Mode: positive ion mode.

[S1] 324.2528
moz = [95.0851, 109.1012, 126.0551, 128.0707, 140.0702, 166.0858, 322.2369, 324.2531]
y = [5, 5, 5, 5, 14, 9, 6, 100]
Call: C19H34NO3+; most likely C19H33NO3 as [M+H]+. No structure assigned. Likely class: Pyrrolidines. (p = 0.96). tR 22.8 min.
Structure candidates for C19H33NO3 [M+H]+, most likely first: Melophlin O, CCC(C)CCCCCCCCC(O)=C1C(=O)C(C)N(C)C1=O 0.15; Melophlin N, CC(C)CCCCCCCCCC(O)=C1C(=O)C(C)N(C)C1=O 0.12; Melophlin C, CCCCCCCC(C)CCCC(O)=C1C(=O)C(C)N(C)C1=O 0.09; melophlin B, CCCCCCCCC(C)CCC(O)=C1C(=O)C(C)N(C)C1=O 0.06; none of these 0.58
Annotated peaks: 324.2531 C19H34NO3+ precursor; 166.0858 C9H12NO2+; 140.0702 C7H10NO2+; 128.0707 C6H10NO2+; 126.0551 C6H8NO2+; 109.1012 C8H13+; 95.0851 C7H11+

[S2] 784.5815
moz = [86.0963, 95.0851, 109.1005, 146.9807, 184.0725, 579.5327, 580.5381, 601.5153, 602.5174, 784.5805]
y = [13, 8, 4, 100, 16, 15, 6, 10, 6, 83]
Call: Tentative: PC 34:0 (C42H84NO8P, [M+Na]+). Class: phosphatidylcholine. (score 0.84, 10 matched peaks). tR 21.6 min.
Annotated peaks: 784.5805 C42H84NNaO8P+ precursor; 146.9807 C2H5NaO4P+; 109.1005 C8H13+; 95.0851 C7H11+; 86.0963 C5H12N+

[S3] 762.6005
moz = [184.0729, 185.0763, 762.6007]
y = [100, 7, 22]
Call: [M+H]+ of PC 34:0, C42H84NO8P (rule-based lipid annotation). Sum composition; the individual chains are not resolved. tR 24.9 min.
Annotated peaks: 762.6007 C42H85NO8P+ precursor; 184.0729 C5H15NO4P+

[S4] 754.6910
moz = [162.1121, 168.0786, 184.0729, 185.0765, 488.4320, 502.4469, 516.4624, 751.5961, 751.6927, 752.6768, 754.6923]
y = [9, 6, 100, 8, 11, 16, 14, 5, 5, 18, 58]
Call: No confident match or formula. tR 24.9 min.

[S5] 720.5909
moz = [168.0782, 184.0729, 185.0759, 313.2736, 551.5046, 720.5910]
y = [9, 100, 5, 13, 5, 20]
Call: ether phosphatidylcholine; PC O-32:0; C40H82NO7P; [M+H]+. Sum composition; the individual chains are not resolved. tR 24.6 min.
Annotated peaks: 720.5910 C40H83NO7P+ precursor; 313.2736 C19H37O3+; 184.0729 C5H15NO4P+; 168.0782 C5H15NO3P+

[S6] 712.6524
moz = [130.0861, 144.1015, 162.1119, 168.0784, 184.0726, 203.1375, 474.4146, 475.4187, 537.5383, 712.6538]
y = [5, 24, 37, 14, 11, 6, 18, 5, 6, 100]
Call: No annotation. tR 24.9 min.

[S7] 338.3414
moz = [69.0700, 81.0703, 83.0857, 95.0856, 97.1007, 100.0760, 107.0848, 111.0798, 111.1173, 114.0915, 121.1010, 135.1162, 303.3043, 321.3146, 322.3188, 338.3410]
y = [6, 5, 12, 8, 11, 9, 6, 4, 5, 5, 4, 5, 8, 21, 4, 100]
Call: C22H44NO+; most likely C22H43NO as [M+H]+. No structure assigned. Likely class: Fatty Acyls. (p = 0.95). tR 24.7 min.
Annotated peaks: 338.3410 C22H44NO+ precursor; 321.3146 C22H41O+ loss of NH3; 303.3043 C22H39+ loss of H2O + NH3; 135.1162 C10H15+; 121.1010 C9H13+; 114.0915 C6H12NO+; 111.1173 C8H15+; 111.0798 C7H11O+; 107.0848 C8H11+; 100.0760 C5H10NO+; 97.1007 C7H13+; 95.0856 C7H11+; 83.0857 C6H11+; 81.0703 C6H9+; 69.0700 C5H9+

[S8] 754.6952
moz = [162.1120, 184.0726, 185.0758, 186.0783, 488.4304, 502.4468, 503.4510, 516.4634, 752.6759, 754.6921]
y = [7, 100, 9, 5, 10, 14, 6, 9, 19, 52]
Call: No confident match or formula. tR 24.8 min.

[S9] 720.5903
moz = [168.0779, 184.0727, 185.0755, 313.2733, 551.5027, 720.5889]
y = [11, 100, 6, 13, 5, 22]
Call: Level 3: PC O-32:0 | C40H82NO7P | [M+H]+. Only the total of carbons and double bonds is known. tR 24.6 min.
Annotated peaks: 720.5889 C40H83NO7P+ precursor; 551.5027 C35H67O4+; 313.2733 C19H37O3+; 184.0727 C5H15NO4P+; 168.0779 C5H15NO3P+

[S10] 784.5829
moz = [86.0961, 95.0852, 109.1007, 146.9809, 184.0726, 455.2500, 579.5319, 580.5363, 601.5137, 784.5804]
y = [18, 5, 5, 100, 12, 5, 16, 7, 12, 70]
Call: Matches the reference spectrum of PC 34:0: C42H84NO8P, ion [M+Na]+. Only the total of carbons and double bonds is known. tR 21.6 min.
Annotated peaks: 784.5804 C42H84NNaO8P+ precursor; 455.2500 C22H41NaO6P+; 146.9809 C2H5NaO4P+; 109.1007 C8H13+; 95.0852 C7H11+; 86.0961 C5H12N+

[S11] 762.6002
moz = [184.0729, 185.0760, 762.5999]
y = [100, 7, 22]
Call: Fragments are those of a phosphatidylcholine. Mass fits PC 34:0, C42H84NO8P, as [M+H]+. tR 24.9 min.
Annotated peaks: 762.5999 C42H85NO8P+ precursor; 184.0729 C5H15NO4P+

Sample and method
Sample origin: Callyspongia (sponge)
Method: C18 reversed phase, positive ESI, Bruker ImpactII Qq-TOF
Material: frozen sponge tissue
Extract: dichloromethane-methanol (1:1)
Setting: Solomon Islands
Study: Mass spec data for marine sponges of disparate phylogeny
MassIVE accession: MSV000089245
